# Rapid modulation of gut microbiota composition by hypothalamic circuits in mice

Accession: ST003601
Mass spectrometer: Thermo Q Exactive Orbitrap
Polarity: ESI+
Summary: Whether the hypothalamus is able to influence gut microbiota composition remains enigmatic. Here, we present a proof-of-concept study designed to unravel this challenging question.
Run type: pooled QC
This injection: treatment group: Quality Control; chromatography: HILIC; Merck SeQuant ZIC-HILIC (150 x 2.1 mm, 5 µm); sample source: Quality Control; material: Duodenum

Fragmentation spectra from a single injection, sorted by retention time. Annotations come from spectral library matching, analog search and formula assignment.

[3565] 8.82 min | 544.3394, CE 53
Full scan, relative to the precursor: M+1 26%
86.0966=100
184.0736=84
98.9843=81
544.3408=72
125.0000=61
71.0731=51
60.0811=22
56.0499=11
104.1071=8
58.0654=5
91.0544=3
lysophosphatidylcholine; LPC 20:4; C28H50NO7P; [M+H]+. Double-bond position and branching are not determined.
Peaks:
  544.3408 C28H51NO7P+ (precursor)
  184.0736 C5H15NO4P+
  125.0000 C2H6O4P+
  104.1071 C5H14NO+
  98.9843 H4O4P+
  86.0966 C5H12N+
  60.0811 C3H10N+
  58.0654 C3H8N+
  56.0499 C3H6N+

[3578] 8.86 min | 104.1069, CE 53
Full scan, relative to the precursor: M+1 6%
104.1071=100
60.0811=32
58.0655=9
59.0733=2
The ion is C5H14NO+. Class: Organonitrogen compounds. May be an in-source fragment.
Peaks:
  104.1071 C5H14NO+ (precursor)
  60.0811 C3H10N+ (loss of C2H4O)
  58.0655 C3H8N+ (loss of C2H6O)

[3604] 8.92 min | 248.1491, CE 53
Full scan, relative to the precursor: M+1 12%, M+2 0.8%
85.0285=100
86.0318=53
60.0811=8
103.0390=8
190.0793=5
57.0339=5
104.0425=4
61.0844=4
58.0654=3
CAR 4:0;O, C11H21NO5, [M+H]+; acylcarnitine by its class-specific fragments.
Peaks:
  103.0390 C4H7O3+
  85.0285 C4H5O2+
  60.0811 C3H10N+
  57.0339 C3H5O+

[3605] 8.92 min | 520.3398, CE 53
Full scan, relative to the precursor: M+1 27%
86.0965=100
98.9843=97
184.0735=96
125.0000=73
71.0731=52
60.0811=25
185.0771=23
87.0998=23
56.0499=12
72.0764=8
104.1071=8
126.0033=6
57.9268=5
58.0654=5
Fragments are those of a lysophosphatidylcholine. Mass fits LPC 18:2, C26H50NO7P, as [M+H]+.
Peaks:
  184.0735 C5H15NO4P+
  125.0000 C2H6O4P+
  104.1071 C5H14NO+
  98.9843 H4O4P+
  86.0965 C5H12N+
  60.0811 C3H10N+
  58.0654 C3H8N+
  56.0499 C3H6N+

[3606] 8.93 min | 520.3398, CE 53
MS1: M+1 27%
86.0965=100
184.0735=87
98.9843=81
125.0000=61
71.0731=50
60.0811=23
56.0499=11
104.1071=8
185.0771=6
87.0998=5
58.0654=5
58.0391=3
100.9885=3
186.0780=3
Level 3: LPC 18:2 | C26H50NO7P | [M+H]+.
Peaks:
  184.0735 C5H15NO4P+
  125.0000 C2H6O4P+
  104.1071 C5H14NO+
  98.9843 H4O4P+
  86.0965 C5H12N+
  60.0811 C3H10N+
  58.0654 C3H8N+
  56.0499 C3H6N+

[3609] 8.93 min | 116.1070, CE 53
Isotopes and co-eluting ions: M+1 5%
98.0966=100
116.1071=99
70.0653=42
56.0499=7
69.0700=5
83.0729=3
The ion is C6H14NO+.
Peaks:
  116.1071 C6H14NO+ (precursor)
  98.0966 C6H12N+ (loss of H2O)
  70.0653 C4H8N+ (loss of C2H6O)
  69.0700 C5H9+ (loss of CH5NO)
  56.0499 C3H6N+ (loss of C3H8O)

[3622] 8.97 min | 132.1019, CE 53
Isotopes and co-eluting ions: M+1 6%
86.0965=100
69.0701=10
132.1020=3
The ion is C6H14NO2+. Class: Carboxylic acids and derivatives. May be an in-source fragment.
Peaks:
  132.1020 C6H14NO2+ (precursor)
  86.0965 C5H12N+ (loss of CH2O2)
  69.0701 C5H9+ (loss of CH5NO2)

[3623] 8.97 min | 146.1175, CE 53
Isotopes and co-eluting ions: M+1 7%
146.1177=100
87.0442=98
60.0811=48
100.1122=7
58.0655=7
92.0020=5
The ion is C7H16NO2+.
Peaks:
  146.1177 C7H16NO2+ (precursor)
  100.1122 C6H14N+ (loss of CH2O2)
  87.0442 C4H7O2+ (loss of C3H9N)
  60.0811 C3H10N+ (loss of C4H6O2)
  58.0655 C3H8N+ (loss of C4H8O2)

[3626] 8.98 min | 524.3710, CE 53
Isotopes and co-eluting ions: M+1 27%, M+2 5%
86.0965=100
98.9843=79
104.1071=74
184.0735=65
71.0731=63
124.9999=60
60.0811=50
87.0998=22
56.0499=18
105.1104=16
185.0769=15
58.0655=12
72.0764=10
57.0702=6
[M+H]+ of LPC 18:0, C26H54NO7P (rule-based lipid annotation). The spectrum gives chain length, not branching or attachment site.
Peaks:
  184.0735 C5H15NO4P+
  124.9999 C2H6O4P+
  104.1071 C5H14NO+
  98.9843 H4O4P+
  86.0965 C5H12N+
  60.0811 C3H10N+
  58.0655 C3H8N+
  57.0702 C4H9+
  56.0499 C3H6N+

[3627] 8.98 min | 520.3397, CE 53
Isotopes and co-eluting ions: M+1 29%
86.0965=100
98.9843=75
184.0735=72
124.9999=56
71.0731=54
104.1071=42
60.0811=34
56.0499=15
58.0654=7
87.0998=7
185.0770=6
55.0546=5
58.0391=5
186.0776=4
[M+H]+ of LPC 18:2, C26H50NO7P (rule-based lipid annotation). Double-bond position and branching are not determined.
Peaks:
  184.0735 C5H15NO4P+
  124.9999 C2H6O4P+
  104.1071 C5H14NO+
  98.9843 H4O4P+
  86.0965 C5H12N+
  60.0811 C3H10N+
  58.0654 C3H8N+
  56.0499 C3H6N+
  55.0546 C4H7+

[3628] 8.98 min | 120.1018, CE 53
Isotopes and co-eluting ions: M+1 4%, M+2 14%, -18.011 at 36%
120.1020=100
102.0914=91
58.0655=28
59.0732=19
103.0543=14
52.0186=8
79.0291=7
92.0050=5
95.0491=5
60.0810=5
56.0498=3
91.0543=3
The ion is C5H14NO2+.
Chance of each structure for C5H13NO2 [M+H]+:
  47% 1-hydroxy-2-(trimethylazaniumyl)ethanolate, C[N+](C)(C)CC([O-])O
  53% none of these
Peaks:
  120.1020 C5H14NO2+ (precursor)
  102.0914 C5H12NO+ (loss of H2O)
  60.0810 C3H10N+ (loss of C2H4O2)
  58.0655 C3H8N+ (loss of C2H6O2)

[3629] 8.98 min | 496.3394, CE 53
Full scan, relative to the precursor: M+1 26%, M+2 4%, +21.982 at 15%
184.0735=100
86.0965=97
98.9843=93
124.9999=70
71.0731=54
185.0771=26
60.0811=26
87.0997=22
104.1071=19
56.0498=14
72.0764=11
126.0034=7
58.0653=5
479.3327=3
Lipid: LPC 16:0 (C24H50NO7P, [M+H]+).
Peaks:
  184.0735 C5H15NO4P+
  124.9999 C2H6O4P+
  104.1071 C5H14NO+
  98.9843 H4O4P+
  86.0965 C5H12N+
  60.0811 C3H10N+
  58.0653 C3H8N+
  56.0498 C3H6N+

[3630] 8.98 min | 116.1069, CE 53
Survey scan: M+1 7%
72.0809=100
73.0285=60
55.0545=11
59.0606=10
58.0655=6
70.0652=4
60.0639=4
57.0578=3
The ion is C6H14NO+.
Peaks:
  72.0809 C4H10N+ (loss of C2H4O)
  70.0652 C4H8N+ (loss of C2H6O)
  58.0655 C3H8N+ (loss of C3H6O)
  55.0545 C4H7+ (loss of C2H7NO)

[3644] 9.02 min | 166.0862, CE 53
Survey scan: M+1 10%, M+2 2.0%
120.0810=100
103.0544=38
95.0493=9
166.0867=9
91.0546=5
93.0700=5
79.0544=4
[M+H]+ of Phenylalanine (C9H11NO2); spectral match. NC(Cc1ccccc1)C(=O)O. Belongs to Organic acids and derivatives / Carboxylic acids and derivatives.
Peaks:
  166.0867 C9H12NO2+ (precursor)
  120.0810 C8H10N+ phenylalanine immonium
  103.0544 C8H7+ (loss of CH5NO2)
  95.0493 C6H7O+ (loss of C3H5NO)
  93.0700 C7H9+ (*Cc1ccccc1)
  91.0546 C7H7+ benzyl/tropylium
  79.0544 C6H7+ (*c1ccccc1)

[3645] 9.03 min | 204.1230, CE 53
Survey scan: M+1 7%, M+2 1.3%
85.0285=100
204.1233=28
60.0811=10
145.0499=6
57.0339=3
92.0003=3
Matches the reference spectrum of Acetylcarnitine. Formula C9H17NO4, ion [M+H]+, structure C(C(CC(=O)[O-])OC(C)=O)[N+](C)(C)C. Class: Lipids and lipid-like molecules > Fatty Acyls.
Peaks:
  204.1233 C9H18NO4+ (precursor)
  145.0499 C6H9O4+ (loss of C3H9N)
  85.0285 C4H5O2+ acylcarnitine marker
  60.0811 C3H10N+ protonated trimethylamine
  57.0339 C3H5O+

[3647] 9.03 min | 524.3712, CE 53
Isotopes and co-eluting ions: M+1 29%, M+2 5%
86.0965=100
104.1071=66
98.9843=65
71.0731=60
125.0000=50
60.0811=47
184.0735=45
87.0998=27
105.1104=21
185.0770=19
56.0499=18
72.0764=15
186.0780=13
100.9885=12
Lipid: LPC 18:0 (C26H54NO7P, [M+H]+).
Peaks:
  184.0735 C5H15NO4P+
  125.0000 C2H6O4P+
  104.1071 C5H14NO+
  98.9843 H4O4P+
  86.0965 C5H12N+
  60.0811 C3H10N+
  56.0499 C3H6N+

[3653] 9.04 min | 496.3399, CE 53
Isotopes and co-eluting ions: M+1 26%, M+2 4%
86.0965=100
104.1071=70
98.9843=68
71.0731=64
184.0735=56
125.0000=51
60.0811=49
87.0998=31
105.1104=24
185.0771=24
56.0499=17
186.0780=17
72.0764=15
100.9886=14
lysophosphatidylcholine; LPC 16:0; C24H50NO7P; [M+H]+. Branching and the place of the chain on the backbone are not determined.
Peaks:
  184.0735 C5H15NO4P+
  125.0000 C2H6O4P+
  104.1071 C5H14NO+
  98.9843 H4O4P+
  86.0965 C5H12N+
  60.0811 C3H10N+
  56.0499 C3H6N+

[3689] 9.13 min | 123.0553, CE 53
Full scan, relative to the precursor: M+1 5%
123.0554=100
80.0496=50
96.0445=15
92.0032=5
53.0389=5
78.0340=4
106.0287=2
[M+H]+ of Nicotinamide (C6H6N2O); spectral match. c1cncc(C(N)=O)c1. Compound class: Organoheterocyclic compounds > Pyridines and derivatives.
Peaks:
  123.0554 C6H7N2O+ (precursor)
  106.0287 C6H4NO+ (loss of NH3)
  96.0445 C5H6NO+ (loss of HCN)
  80.0496 C5H6N+ (loss of HNCO)
  78.0340 C5H4N+ (loss of CH3NO)
  53.0389 C4H5+ (loss of C2H2N2O)

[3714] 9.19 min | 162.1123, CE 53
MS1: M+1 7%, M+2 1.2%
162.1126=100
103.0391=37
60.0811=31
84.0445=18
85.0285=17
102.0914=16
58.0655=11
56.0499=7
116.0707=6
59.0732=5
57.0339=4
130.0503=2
The ion is C7H16NO3+. Class: Organonitrogen compounds.
Peaks:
  162.1126 C7H16NO3+ (precursor)
  116.0707 C5H10NO2+ (loss of C2H6O)
  103.0391 C4H7O3+ (loss of C3H9N)
  102.0914 C5H12NO+ (loss of C2H4O2)
  85.0285 C4H5O2+ (loss of C3H11NO)
  84.0445 C4H6NO+ (loss of C3H10O2)
  60.0811 C3H10N+
  58.0655 C3H8N+
  57.0339 C3H5O+
  56.0499 C3H6N+

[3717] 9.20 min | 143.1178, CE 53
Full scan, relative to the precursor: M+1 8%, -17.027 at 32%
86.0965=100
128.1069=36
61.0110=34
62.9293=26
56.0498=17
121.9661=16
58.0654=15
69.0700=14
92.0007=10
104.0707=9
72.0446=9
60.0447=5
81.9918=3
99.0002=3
The ion is C7H15N2O+.
Peaks:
  86.0965 C5H12N+ (loss of C2H3NO)
  72.0446 C3H6NO+ (loss of C4H9N)
  69.0700 C5H9+ (loss of C2H6N2O)
  60.0447 C2H6NO+ (loss of C5H9N)
  58.0654 C3H8N+ (loss of C4H7NO)
  56.0498 C3H6N+ (loss of C4H9NO)

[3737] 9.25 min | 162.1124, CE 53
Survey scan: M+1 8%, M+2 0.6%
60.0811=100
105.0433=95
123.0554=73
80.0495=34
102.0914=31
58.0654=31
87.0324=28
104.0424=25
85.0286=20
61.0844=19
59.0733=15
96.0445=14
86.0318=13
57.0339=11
The ion is C7H16NO3+.
Peaks:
  102.0914 C5H12NO+ (loss of C2H4O2)
  96.0445 C5H6NO+ (loss of C2H10O2)
  85.0286 C4H5O2+ (loss of C3H11NO)
  80.0495 C5H6N+ (loss of C2H10O3)
  60.0811 C3H10N+
  58.0654 C3H8N+
  57.0339 C3H5O+

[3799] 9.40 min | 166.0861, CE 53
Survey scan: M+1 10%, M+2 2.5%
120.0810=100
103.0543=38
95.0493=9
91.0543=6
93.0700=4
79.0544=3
[M+H]+ of Phenylalanine (C9H11NO2); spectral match. NC(Cc1ccccc1)C(=O)O. Class: Organic acids and derivatives / Carboxylic acids and derivatives.
Peaks:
  120.0810 C8H10N+ phenylalanine immonium
  103.0543 C8H7+ (loss of CH5NO2)
  95.0493 C6H7O+ (loss of C3H5NO)
  93.0700 C7H9+ (*Cc1ccccc1)
  91.0543 C7H7+ benzyl/tropylium
  79.0544 C6H7+ (*c1ccccc1)

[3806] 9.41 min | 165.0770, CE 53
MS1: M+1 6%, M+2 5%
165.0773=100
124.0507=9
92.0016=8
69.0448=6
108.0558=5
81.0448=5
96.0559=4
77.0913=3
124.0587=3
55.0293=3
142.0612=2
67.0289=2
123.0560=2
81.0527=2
The ion is C7H9N4O+.
Peaks:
  165.0773 C7H9N4O+ (precursor)
  124.0507 C5H6N3O+ (loss of C2H3N)
  123.0560 C6H7N2O+ (loss of CH2N2)
  108.0558 C5H6N3+ (loss of C2H3NO)
  96.0559 C4H6N3+ (loss of C3H3NO)
  92.0016 C4N2O+•
  81.0448 C4H5N2+ (loss of C3H4N2O)
  69.0448 C3H5N2+ (loss of C4H4N2O)
  67.0289 C3H3N2+ (loss of C4H6N2O)
  55.0293 C2H3N2+

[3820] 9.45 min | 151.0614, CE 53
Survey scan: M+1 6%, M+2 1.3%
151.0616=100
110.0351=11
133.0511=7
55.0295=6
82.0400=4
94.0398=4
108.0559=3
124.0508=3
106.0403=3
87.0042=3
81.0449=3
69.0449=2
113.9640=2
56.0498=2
The ion is C6H7N4O+. Class: Imidazopyrimidines.
Peaks:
  151.0616 C6H7N4O+ (precursor)
  133.0511 C6H5N4+ (loss of H2O)
  124.0508 C5H6N3O+ (loss of HCN)
  110.0351 C4H4N3O+ (loss of C2H3N)
  108.0559 C5H6N3+ (loss of HNCO)
  106.0403 C5H4N3+ (loss of CH3NO)
  94.0398 C4H4N3+ (loss of C2H3NO)
  82.0400 C3H4N3+ (loss of C3H3NO)
  81.0449 C4H5N2+ (loss of C2H2N2O)
  69.0449 C3H5N2+ (loss of C3H2N2O)
  56.0498 C3H6N+ (loss of C3HN3O)
  55.0295 C2H3N2+ (loss of C4H4N2O)

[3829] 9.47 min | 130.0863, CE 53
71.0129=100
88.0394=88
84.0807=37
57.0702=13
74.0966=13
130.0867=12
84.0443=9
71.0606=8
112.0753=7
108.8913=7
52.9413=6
Likely formula C6H11NO2 ([M+H]+, ion C6H12NO2+).
Chance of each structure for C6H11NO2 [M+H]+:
  9% CC(C)NC(=O)C=CO (in silico)
  3% 3-propoxyprop-2-enamide, CCCOC=CC(N)=O
  3% 3-hydroxy-N-propylprop-2-enamide, CCCNC(=O)C=CO
  85% none of these
Peaks:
  130.0867 C6H12NO2+ (precursor)
  112.0753 C6H10NO+ (loss of H2O)
  88.0394 C3H6NO2+ (loss of C3H6)
  84.0807 C5H10N+ (loss of CH2O2)
  84.0443 C4H6NO+ (loss of C2H6O)
  74.0966 C4H12N+ (loss of C2O2)
  71.0129 C3H3O2+ (loss of C3H9N)
  57.0702 C4H9+ (loss of C2H3NO2)

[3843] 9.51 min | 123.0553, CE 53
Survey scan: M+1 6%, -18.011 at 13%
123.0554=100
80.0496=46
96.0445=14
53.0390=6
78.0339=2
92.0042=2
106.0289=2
Nicotinamide, C6H6N2O, [M+H]+, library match (level 2). SMILES NC(=O)c1cccnc1. Belongs to Pyridines and derivatives.
Peaks:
  123.0554 C6H7N2O+ (precursor)
  106.0289 C6H4NO+ (loss of NH3)
  96.0445 C5H6NO+ (loss of HCN)
  80.0496 C5H6N+ (loss of HNCO)
  78.0339 C5H4N+ (loss of CH3NO)
  53.0390 C4H5+ (loss of C2H2N2O)

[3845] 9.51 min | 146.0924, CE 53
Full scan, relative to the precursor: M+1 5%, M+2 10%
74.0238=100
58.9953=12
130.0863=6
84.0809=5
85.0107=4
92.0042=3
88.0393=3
The ion is C5H12N3O2+. Class: Carboxylic acids and derivatives.
Peaks:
  74.0238 C2H4NO2+ (loss of C3H8N2)

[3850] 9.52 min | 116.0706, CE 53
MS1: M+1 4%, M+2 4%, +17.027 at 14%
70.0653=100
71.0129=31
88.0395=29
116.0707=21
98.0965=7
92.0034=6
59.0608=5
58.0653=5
Likely formula C5H9NO2 ([M+H]+, ion C5H10NO2+). Class: Carboxylic acids and derivatives.
Chance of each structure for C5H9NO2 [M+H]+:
  41% Proline, O=C(O)C1CCCN1
  59% none of these
Peaks:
  116.0707 C5H10NO2+ (precursor)
  88.0395 C3H6NO2+ (loss of C2H4)
  71.0129 C3H3O2+ (loss of C2H7N)
  70.0653 C4H8N+ (loss of CH2O2)
  58.0653 C3H8N+ (loss of C2H2O2)

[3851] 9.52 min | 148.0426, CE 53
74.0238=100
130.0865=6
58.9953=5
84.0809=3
The ion is C5H10NO2S+. Class: Carboxylic acids and derivatives.
Chance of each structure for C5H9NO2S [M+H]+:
  24% S-Vinylcysteine, C=CSCC(N)C(=O)O
  7% 2-amino-4-sulfanylidenepentanoic acid, CC(=S)CC(N)C(=O)O
  5% 2-amino-3-[(2R)-thiiran-2-yl]propanoic acid, NC(CC1CS1)C(=O)O
  5% 2-amino-2-prop-2-enylsulfanylacetic acid, C=CCSC(N)C(=O)O
  59% none of these
Peaks:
  74.0238 C2H4NO2+ (loss of C3H6S)
  58.9953 C2H3S+ (loss of C3H7NO2)

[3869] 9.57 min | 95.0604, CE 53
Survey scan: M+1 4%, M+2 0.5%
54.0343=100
The ion is C5H7N2+.
Peaks:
  54.0343 C3H4N+ (loss of C2H3N)
